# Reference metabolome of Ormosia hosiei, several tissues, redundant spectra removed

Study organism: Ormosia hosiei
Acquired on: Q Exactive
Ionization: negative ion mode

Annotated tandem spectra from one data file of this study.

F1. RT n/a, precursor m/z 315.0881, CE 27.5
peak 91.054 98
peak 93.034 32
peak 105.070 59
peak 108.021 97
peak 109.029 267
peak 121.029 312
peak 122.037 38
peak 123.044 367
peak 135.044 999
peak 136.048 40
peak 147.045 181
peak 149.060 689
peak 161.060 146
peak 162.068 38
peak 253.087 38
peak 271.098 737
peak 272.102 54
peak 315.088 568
The ion is C17H15O6-. Confidence 0.95.
Assigned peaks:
315.088: C17H15O6- precursor
271.098: C16H15O4- (CO2 lost)
161.060: C10H9O2-
149.060: C9H9O2-
147.045: C9H7O2-
135.044: C8H7O2-
123.044: C7H7O2-
121.029: C7H5O2-
109.029: C6H5O2-

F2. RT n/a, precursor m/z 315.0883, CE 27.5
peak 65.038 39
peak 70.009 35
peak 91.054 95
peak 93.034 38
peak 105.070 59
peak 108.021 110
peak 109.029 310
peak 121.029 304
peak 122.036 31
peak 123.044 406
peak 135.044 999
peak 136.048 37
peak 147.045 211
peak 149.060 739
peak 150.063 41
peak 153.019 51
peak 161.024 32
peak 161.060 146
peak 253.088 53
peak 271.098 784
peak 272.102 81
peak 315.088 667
The ion is C17H15O6-. Confidence 0.95.
Assigned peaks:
315.088: C17H15O6- precursor
271.098: C16H15O4- (CO2 lost)
253.088: C16H13O3- (CH2O3 lost)
161.060: C10H9O2-
153.019: C7H5O4-
149.060: C9H9O2-
147.045: C9H7O2-
135.044: C8H7O2-
123.044: C7H7O2-
121.029: C7H5O2-
108.021: C6H4O2-•
105.070: C8H9-

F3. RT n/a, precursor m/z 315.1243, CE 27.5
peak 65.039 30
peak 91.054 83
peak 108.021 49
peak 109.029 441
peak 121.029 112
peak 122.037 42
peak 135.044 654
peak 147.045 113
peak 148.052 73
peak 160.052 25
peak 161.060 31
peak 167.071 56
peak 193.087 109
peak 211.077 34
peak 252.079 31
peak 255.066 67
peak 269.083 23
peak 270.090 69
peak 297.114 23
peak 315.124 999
Likely formula C18H20O5 ([M-H]-, ion C18H19O5-). Confidence 0.95.
Structure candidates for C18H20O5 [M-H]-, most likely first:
COc1ccc2c(c1CCO)OC(c1ccc(O)cc1O)CC2 13%
none of these 87%
Assigned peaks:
315.124: C18H19O5- precursor
270.090: C16H14O4-•
255.066: C15H11O4- (C3H8O lost)
211.077: C14H11O2-
193.087: C11H13O3-
167.071: C9H11O3-
161.060: C10H9O2-
148.052: C9H8O2-•
147.045: C9H7O2-
135.044: C8H7O2-
121.029: C7H5O2-
109.029: C6H5O2-

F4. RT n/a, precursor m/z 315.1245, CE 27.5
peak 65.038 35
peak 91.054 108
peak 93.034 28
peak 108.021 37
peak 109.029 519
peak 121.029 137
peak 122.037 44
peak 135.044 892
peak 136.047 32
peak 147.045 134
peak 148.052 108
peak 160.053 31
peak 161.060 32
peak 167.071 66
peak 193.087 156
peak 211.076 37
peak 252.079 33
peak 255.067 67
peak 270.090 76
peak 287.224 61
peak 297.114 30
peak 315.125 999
Likely formula C18H20O5 ([M-H]-, ion C18H19O5-). Confidence 0.95.
Structure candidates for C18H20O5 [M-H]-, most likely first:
COc1ccc2c(c1CCO)OC(c1ccc(O)cc1O)CC2 13%
none of these 87%
Assigned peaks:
315.125: C18H19O5- precursor
255.067: C15H11O4- (C3H8O lost)
211.076: C14H11O2-
193.087: C11H13O3-
167.071: C9H11O3-
148.052: C9H8O2-•
147.045: C9H7O2-
135.044: C8H7O2-
121.029: C7H5O2-
109.029: C6H5O2-

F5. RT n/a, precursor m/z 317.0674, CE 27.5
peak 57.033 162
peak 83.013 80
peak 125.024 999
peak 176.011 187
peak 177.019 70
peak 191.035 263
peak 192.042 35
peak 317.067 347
The ion is C16H13O7-. Confidence 1.00.
Assigned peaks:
317.067: C16H13O7- precursor
191.035: C10H7O4-
177.019: C9H5O4-
125.024: C6H5O3-

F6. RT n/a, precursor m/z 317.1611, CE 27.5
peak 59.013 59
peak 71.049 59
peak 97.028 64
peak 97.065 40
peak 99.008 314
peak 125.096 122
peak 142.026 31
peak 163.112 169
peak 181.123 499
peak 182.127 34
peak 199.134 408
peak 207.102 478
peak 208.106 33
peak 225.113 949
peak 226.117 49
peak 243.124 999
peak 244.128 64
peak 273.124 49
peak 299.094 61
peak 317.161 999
The ion is C15H25O7-. Confidence 1.00.
Assigned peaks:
317.161: C15H25O7- precursor
243.124: C12H19O5- (C3H6O2 lost)
225.113: C12H17O4- (C3H8O3 lost)
207.102: C12H15O3-
199.134: C11H19O3-
181.123: C11H17O2-
163.112: C11H15O-
125.096: C8H13O-

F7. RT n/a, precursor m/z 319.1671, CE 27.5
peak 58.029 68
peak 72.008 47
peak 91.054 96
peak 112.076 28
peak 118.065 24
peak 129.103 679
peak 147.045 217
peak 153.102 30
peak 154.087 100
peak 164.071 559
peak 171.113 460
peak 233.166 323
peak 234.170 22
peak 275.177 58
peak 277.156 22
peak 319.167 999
The ion is C17H23N2O4-. Confidence 1.00.
Assigned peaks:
319.167: C17H23N2O4- precursor
275.177: C16H23N2O2- (CO2 lost)
233.166: C14H21N2O- (C3H2O3 lost)
171.113: C8H15N2O2-
164.071: C9H10NO2-
154.087: C8H12NO2-
147.045: C9H7O2-
129.103: C6H13N2O-
112.076: C6H10NO-

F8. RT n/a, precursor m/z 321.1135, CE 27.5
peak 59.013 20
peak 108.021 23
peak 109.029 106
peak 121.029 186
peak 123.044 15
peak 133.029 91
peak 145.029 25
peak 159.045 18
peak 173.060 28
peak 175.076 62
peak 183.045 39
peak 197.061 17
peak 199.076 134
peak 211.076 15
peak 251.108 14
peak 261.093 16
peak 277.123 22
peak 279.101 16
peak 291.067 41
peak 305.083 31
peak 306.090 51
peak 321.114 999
The ion is C20H17O4-. Likely class: Isoflavonoids. Confidence 1.00.
Assigned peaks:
321.114: C20H17O4- precursor
306.090: C19H14O4-•
305.083: C19H13O4- (CH4 lost)
291.067: C18H11O4- (C2H6 lost)
277.123: C19H17O2- (CO2 lost)
261.093: C18H13O2- (C2H4O2 lost)
251.108: C17H15O2- (C3H2O2 lost)
211.076: C14H11O2-
199.076: C13H11O2-
197.061: C13H9O2-
183.045: C12H7O2-
175.076: C11H11O2-
173.060: C11H9O2-
159.045: C10H7O2-
145.029: C9H5O2-
133.029: C8H5O2-
121.029: C7H5O2-
109.029: C6H5O2-

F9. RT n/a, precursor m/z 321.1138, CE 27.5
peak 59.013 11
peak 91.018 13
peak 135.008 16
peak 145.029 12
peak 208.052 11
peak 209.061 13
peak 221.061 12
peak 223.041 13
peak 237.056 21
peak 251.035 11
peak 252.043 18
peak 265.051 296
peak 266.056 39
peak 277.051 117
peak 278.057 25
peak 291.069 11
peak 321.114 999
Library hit: neobavaisoflavone; C20H18O4; [M-H]-; CC(C)=CCc1cc(-c2coc3cc(O)ccc3c2=O)ccc1O.
Assigned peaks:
321.114: C20H17O4- precursor
277.051: C17H9O4- (C3H8 lost)
265.051: C16H9O4- (*Cc1cc(-c2coc3cc(O)ccc3c2=O)ccc1O)
237.056: C15H9O3- (C5H8O lost)
221.061: C15H9O2-
209.061: C14H9O2-

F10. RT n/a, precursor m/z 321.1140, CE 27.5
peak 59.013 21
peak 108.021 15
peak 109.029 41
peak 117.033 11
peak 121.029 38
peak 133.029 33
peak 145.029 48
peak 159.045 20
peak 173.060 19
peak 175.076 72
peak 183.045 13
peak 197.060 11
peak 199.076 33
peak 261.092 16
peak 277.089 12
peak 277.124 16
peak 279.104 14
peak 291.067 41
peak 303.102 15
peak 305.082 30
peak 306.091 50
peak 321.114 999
The ion is C20H17O4-. Confidence 1.00.
Assigned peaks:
321.114: C20H17O4- precursor
306.091: C19H14O4-•
305.082: C19H13O4- (CH4 lost)
303.102: C20H15O3- (H2O lost)
291.067: C18H11O4- (C2H6 lost)
279.104: C18H15O3- (C2H2O lost)
277.124: C19H17O2- (CO2 lost)
261.092: C18H13O2- (C2H4O2 lost)
199.076: C13H11O2-
197.060: C13H9O2-
183.045: C12H7O2-
175.076: C11H11O2-
173.060: C11H9O2-
159.045: C10H7O2-
145.029: C9H5O2-
133.029: C8H5O2-
121.029: C7H5O2-
109.029: C6H5O2-

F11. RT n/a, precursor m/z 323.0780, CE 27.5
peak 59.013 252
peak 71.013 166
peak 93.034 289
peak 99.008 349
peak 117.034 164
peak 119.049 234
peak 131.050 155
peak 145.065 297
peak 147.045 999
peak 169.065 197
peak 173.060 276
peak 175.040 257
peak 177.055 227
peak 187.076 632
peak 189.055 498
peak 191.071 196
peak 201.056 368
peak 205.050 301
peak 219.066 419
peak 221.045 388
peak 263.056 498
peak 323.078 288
The ion is C15H15O8-. Confidence 1.00.
Assigned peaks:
323.078: C15H15O8- precursor
263.056: C13H11O6- (C2H4O2 lost)
221.045: C11H9O5-
219.066: C12H11O4-
205.050: C11H9O4-
201.056: C12H9O3-
191.071: C11H11O3-
189.055: C11H9O3-
187.076: C12H11O2-
177.055: C10H9O3-
175.040: C10H7O3-
173.060: C11H9O2-
169.065: C12H9O-
147.045: C9H7O2-
145.065: C10H9O-
131.050: C9H7O-
119.049: C8H7O-
117.034: C8H5O-
99.008: C4H3O3-

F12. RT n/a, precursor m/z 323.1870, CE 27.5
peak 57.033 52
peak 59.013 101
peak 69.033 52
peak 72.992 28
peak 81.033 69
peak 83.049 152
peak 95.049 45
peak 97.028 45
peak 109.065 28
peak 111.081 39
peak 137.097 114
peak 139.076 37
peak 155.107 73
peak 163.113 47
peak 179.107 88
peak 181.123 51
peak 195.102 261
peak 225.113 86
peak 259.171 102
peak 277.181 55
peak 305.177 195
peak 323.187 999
The ion is C18H27O5-. Confidence 1.00.
Assigned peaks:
323.187: C18H27O5- precursor
305.177: C18H25O4- (H2O lost)
277.181: C17H25O3- (CH2O2 lost)
259.171: C17H23O2- (CH2O2 + H2O lost)
225.113: C12H17O4- (C6H10O lost)
195.102: C11H15O3-
181.123: C11H17O2-
179.107: C11H15O2-
163.113: C11H15O-
155.107: C9H15O2-
139.076: C8H11O2-
137.097: C9H13O-

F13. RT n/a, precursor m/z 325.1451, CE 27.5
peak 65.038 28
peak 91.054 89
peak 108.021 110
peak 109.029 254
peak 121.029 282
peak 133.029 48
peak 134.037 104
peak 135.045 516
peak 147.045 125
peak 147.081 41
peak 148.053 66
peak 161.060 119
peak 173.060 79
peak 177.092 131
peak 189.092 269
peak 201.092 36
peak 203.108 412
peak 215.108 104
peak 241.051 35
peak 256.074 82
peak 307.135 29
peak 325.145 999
Likely formula C20H22O4 ([M-H]-, ion C20H21O4-). Confidence 0.97.
Assigned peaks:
325.145: C20H21O4- precursor
307.135: C20H19O3- (H2O lost)
256.074: C15H12O4-•
241.051: C14H9O4- (C6H12 lost)
215.108: C14H15O2-
203.108: C13H15O2-
201.092: C13H13O2-
189.092: C12H13O2-
177.092: C11H13O2-
173.060: C11H9O2-
161.060: C10H9O2-
148.053: C9H8O2-•
147.081: C10H11O-
147.045: C9H7O2-
135.045: C8H7O2-
134.037: C8H6O2-•
133.029: C8H5O2-
121.029: C7H5O2-
109.029: C6H5O2-

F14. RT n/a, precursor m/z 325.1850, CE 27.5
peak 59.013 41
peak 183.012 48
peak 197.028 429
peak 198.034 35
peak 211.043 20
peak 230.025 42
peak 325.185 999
Likely formula C18H30O3S ([M-H]-, ion C18H29O3S-). Confidence 0.96.
Structure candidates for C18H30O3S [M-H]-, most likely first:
4-dodecan-3-ylbenzenesulfonic acid, CCCCCCCCCC(CC)c1ccc(S(=O)(=O)O)cc1 28%
none of these 72%
Assigned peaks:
325.185: C18H29O3S- precursor
211.043: C10H11O3S-
197.028: C9H9O3S-
183.012: C8H7O3S-

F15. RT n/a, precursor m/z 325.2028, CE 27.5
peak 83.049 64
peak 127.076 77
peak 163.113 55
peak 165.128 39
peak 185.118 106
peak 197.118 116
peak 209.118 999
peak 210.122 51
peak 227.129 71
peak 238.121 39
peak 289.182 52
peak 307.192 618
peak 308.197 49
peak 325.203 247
The ion is C18H29O5-. Confidence 1.00.
Assigned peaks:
325.203: C18H29O5- precursor
307.192: C18H27O4- (H2O lost)
289.182: C18H25O3- (2 H2O lost)
227.129: C12H19O4- (C6H10O lost)
209.118: C12H17O3-
197.118: C11H17O3-
185.118: C10H17O3-
163.113: C11H15O-
127.076: C7H11O2-

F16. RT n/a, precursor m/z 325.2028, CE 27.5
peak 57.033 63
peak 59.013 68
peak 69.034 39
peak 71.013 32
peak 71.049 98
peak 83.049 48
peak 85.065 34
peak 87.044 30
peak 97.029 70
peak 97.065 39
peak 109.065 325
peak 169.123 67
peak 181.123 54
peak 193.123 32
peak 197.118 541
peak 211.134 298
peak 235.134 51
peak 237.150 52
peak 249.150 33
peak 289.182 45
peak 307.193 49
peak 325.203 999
The ion is C18H29O5-. Confidence 1.00.
Assigned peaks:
325.203: C18H29O5- precursor
289.182: C18H25O3- (2 H2O lost)
249.150: C15H21O3- (C3H8O2 lost)
237.150: C14H21O3- (C4H8O2 lost)
235.134: C14H19O3- (C4H10O2 lost)
211.134: C12H19O3-
197.118: C11H17O3-
193.123: C12H17O2-
181.123: C11H17O2-
169.123: C10H17O2-
109.065: C7H9O-
97.029: C5H5O2-

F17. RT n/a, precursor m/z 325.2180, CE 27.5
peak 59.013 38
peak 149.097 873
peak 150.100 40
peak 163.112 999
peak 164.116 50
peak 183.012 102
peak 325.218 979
Likely formula C22H30O2 ([M-H]-, ion C22H29O2-). Confidence 1.00.
Structure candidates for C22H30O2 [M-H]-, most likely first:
Cc1cc(Cc2cc(C)cc(C(C)(C)C)c2O)c(O)c(C(C)C)c1 19%
Cc1cc(Cc2cccc(C(C)(C)C)c2O)c(O)c(C(C)(C)C)c1 5%
Cc1cc(Cc2cc(C(C)(C)C)ccc2O)c(O)c(C(C)(C)C)c1 4%
Cc1cc(O)c(C(C)C)cc1Cc1cc(C(C)(C)C)c(O)cc1C 3%
Cc1cc(C(C)(C)C)cc(Cc2cc(C(C)(C)C)ccc2O)c1O (in silico) 3%
none of these 66%
Assigned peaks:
325.218: C22H29O2- precursor
163.112: C11H15O-
149.097: C10H13O-

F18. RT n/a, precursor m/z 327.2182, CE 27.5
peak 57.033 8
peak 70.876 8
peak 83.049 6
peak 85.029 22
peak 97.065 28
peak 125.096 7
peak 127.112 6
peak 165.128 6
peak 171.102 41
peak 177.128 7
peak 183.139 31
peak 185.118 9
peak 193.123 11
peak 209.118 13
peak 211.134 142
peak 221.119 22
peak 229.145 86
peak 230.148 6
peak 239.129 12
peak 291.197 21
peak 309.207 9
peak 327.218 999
Lipid FA 18:2;O3 (C18H32O5, [M-H]-), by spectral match. Only the carbons, unsaturation and extra oxygens of the chain are known.
Assigned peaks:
327.218: C18H31O5- precursor
291.197: C18H27O3- (2 H2O lost)
239.129: C13H19O4- (C5H12O lost)
229.145: C12H21O4- (C6H10O lost)
211.134: C12H19O3-
209.118: C12H17O3-
193.123: C12H17O2-
185.118: C10H17O3-
183.139: C11H19O2-
177.128: C12H17O-
171.102: C9H15O3-
165.128: C11H17O-
97.065: C6H9O-

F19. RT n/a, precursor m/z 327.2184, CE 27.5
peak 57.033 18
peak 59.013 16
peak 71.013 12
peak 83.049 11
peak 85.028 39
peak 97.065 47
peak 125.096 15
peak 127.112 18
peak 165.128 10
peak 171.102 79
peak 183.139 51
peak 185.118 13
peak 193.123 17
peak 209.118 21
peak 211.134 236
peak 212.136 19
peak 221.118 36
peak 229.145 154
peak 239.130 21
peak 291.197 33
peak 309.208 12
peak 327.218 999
[M-H]- of FA 18:2;O3, C18H32O5; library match, given at the level the spectrum supports. The places of the oxygens and of any double bond are not determined.
Assigned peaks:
327.218: C18H31O5- precursor
309.208: C18H29O4- (H2O lost)
291.197: C18H27O3- (2 H2O lost)
239.130: C13H19O4- (C5H12O lost)
229.145: C12H21O4- (C6H10O lost)
211.134: C12H19O3-
209.118: C12H17O3-
193.123: C12H17O2-
185.118: C10H17O3-
183.139: C11H19O2-
171.102: C9H15O3-
165.128: C11H17O-
127.112: C8H15O-
97.065: C6H9O-

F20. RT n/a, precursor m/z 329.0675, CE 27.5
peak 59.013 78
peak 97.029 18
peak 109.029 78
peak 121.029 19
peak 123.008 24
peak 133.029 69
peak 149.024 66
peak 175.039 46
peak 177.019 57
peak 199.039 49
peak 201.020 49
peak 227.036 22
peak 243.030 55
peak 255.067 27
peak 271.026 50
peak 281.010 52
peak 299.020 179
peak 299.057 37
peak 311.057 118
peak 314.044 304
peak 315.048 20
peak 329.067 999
Likely formula C17H14O7 ([M-H]-, ion C17H13O7-). Confidence 1.00.
Assigned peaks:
329.067: C17H13O7- precursor
314.044: C16H10O7-•
311.057: C17H11O6- (H2O lost)
299.057: C16H11O6- (CH2O lost)
255.067: C15H11O4- (C2H2O3 lost)
243.030: C13H7O5- (C4H6O2 lost)
199.039: C12H7O3-
177.019: C9H5O4-
175.039: C10H7O3-
149.024: C8H5O3-
133.029: C8H5O2-
121.029: C7H5O2-
109.029: C6H5O2-

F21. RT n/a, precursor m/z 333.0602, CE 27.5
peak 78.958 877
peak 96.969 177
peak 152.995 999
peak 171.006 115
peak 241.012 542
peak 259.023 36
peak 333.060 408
Likely formula C9H19O11P ([M-H]-, ion C9H18O11P-). Confidence 1.00.
Structure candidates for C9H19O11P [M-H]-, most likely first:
Glycerylphosphoinositol, O=P(O)(OCC(O)CO)OC1C(O)C(O)C(O)C(O)C1O 49%
O=P(O)(OCC(O)CO)OC1OC(CO)C(O)C(O)C1O 7%
O=P(O)(OC(CO)CO)OC1C(O)C(O)C(O)C(O)C1O (in silico) 3%
none of these 41%
Assigned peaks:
333.060: C9H18O11P- precursor
241.012: C6H10O8P- (C3H8O3 lost)
171.006: C3H8O6P-
152.995: C3H6O5P-

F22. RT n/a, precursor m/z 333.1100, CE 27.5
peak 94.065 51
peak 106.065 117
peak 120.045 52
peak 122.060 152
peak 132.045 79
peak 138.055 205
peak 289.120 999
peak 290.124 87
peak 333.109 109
The ion is C16H17N2O6-. Confidence 0.99.
Assigned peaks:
333.109: C16H17N2O6- precursor
289.120: C15H17N2O4- (CO2 lost)
138.055: C7H8NO2-
132.045: C8H6NO-
122.060: C7H8NO-
120.045: C7H6NO-
106.065: C7H8N-

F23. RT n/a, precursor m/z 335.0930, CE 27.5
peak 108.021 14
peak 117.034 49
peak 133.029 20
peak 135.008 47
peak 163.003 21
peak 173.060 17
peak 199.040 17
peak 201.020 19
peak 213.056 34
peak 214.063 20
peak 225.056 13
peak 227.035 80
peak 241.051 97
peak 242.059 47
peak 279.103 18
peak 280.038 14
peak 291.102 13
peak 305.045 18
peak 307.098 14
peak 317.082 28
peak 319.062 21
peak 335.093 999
The ion is C20H15O5-. Confidence 1.00.
Assigned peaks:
335.093: C20H15O5- precursor
319.062: C19H11O5- (CH4 lost)
317.082: C20H13O4- (H2O lost)
307.098: C19H15O4- (CO lost)
291.102: C19H15O3- (CO2 lost)
279.103: C18H15O3- (C2O2 lost)
242.059: C14H10O4-•
241.051: C14H9O4- (C6H6O lost)
227.035: C13H7O4-
225.056: C14H9O3-
214.063: C13H10O3-•
213.056: C13H9O3-
199.040: C12H7O3-
173.060: C11H9O2-
133.029: C8H5O2-
117.034: C8H5O-
108.021: C6H4O2-•

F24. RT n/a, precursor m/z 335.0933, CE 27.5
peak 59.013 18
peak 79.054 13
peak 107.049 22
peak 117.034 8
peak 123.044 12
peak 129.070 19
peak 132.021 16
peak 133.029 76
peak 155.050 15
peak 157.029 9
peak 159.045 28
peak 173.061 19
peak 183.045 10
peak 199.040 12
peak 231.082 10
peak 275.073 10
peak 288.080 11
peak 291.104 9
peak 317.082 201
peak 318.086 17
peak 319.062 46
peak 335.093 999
The ion is C20H15O5-. Confidence 1.00.
Assigned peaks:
335.093: C20H15O5- precursor
319.062: C19H11O5- (CH4 lost)
317.082: C20H13O4- (H2O lost)
291.104: C19H15O3- (CO2 lost)
231.082: C17H11O-
199.040: C12H7O3-
183.045: C12H7O2-
173.061: C11H9O2-
159.045: C10H7O2-
155.050: C11H7O-
133.029: C8H5O2-
129.070: C10H9-
123.044: C7H7O2-

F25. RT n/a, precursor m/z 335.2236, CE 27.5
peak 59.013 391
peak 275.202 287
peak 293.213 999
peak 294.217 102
The ion is C20H31O4-. Confidence 1.00.
Assigned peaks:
293.213: C18H29O3- (C2H2O lost)
275.202: C18H27O2- (C2H4O2 lost)
